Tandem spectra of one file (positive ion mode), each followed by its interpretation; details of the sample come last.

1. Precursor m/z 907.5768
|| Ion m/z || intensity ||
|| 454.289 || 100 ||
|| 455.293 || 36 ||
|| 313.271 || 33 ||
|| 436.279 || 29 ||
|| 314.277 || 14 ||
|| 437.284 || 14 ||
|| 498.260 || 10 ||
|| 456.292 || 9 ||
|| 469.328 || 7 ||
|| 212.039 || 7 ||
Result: Tentative composition C42H89N2O14P2+. tR 6.7 min.
Annotated peaks: 313.271 C19H37O3+

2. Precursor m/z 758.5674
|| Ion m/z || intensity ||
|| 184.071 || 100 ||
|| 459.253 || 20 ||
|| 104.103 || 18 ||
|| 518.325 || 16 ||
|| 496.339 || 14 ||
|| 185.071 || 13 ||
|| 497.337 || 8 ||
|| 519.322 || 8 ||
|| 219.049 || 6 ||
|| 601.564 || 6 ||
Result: Level 3: PC 34:2 | C42H80NO8P | [M+H]+. tR 6.7 min.
Annotated peaks: 459.253 C23H40O7P+ | 496.339 C24H51NO7P+ | 497.337 C28H50O5P+ | 518.325 C26H49NO7P+ | 601.564 C37H78O3P+

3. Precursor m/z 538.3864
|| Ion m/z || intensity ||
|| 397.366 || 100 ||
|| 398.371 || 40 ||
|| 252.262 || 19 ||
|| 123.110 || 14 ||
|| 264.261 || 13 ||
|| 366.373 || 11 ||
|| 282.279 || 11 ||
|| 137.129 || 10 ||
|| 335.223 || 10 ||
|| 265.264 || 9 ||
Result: lysophosphatidylethanolamine; LPE 22:0; C27H56NO7P; [M+H]+. tR 8.7 min.
Annotated peaks: 282.279 C18H36NO+ | 366.373 C24H48NO+ | 397.366 C25H49O3+

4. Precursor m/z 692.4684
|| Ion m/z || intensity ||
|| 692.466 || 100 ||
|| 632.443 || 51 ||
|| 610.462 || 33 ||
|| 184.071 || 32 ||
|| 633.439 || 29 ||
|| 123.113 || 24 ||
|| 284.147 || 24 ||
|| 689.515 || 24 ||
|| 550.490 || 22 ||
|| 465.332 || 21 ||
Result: Formula only (level 4): ion C39H67NO7P+; adduct uncertain. tR 10.0 min.
Annotated peaks: 632.443 C37H63NO5P+ | 692.466 C39H67NO7P+ (precursor)

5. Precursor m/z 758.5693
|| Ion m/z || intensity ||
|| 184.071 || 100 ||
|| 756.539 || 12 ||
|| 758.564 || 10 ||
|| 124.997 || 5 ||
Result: phosphatidylcholine; PC 34:2; C42H80NO8P; [M+H]+. tR 11.7 min.

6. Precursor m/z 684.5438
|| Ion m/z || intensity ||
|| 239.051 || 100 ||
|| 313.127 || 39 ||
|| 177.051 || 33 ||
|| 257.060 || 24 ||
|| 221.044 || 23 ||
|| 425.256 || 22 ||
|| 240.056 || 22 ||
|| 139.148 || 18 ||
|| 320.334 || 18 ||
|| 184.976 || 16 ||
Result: No annotation. tR 12.3 min.

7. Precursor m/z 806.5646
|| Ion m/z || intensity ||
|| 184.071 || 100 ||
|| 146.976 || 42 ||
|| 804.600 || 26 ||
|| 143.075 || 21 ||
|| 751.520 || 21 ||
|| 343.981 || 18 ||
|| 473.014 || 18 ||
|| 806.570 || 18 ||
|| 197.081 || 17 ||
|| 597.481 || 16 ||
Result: PC 38:6, C46H80NO8P, [M+H]+; phosphatidylcholine by its class-specific fragments. Sum composition; the individual chains are not resolved. tR 12.4 min.
Annotated peaks: 197.081 C10H13O4+ | 751.520 C43H76O8P+ | 806.570 C46H81NO8P+ (precursor)

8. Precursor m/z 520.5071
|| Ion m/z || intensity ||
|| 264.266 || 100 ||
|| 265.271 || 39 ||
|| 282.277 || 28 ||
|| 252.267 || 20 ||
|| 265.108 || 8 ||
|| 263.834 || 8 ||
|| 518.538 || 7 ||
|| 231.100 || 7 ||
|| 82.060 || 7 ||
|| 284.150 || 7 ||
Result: Fragments are those of a ceramide. Mass fits Cer 18:1;O2/16:0, C34H67NO3, as [M+H-H2O]+. tR 12.7 min.
Annotated peaks: 252.267 C17H34N+ | 264.266 C18H34N+ | 282.277 C18H36NO+

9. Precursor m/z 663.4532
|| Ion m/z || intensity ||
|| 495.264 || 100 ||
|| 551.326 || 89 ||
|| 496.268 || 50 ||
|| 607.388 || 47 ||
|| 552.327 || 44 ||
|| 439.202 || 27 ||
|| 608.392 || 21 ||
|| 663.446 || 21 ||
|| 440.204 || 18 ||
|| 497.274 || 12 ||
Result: Tentative: Tris(2,4-di-tert-butylphenyl)phosphate (C42H63O4P, [M+H]+), CC(C)(C)c1ccc(OP(=O)(Oc2ccc(C(C)(C)C)cc2C(C)(C)C)Oc2ccc(C(C)(C)C)cc2C(C)(C)C)c(C(C)(C)C)c1, or a close isomer. tR 13.0 min.
Annotated peaks: 439.202 C26H32O4P+ | 495.264 C30H40O4P+ | 551.326 C34H48O4P+ | 607.388 C38H56O4P+ | 663.446 C42H64O4P+ (precursor)

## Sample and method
Organism listed for the study: Homo sapiens
Mass spectrometer: maXis
Study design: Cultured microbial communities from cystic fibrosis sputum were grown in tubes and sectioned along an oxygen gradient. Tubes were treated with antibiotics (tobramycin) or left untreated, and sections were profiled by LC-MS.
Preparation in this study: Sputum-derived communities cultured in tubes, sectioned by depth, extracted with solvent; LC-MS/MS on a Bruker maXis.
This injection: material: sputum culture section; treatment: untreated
Study: 3D WinCF Tubes
Tags: cystic fibrosis
Accession: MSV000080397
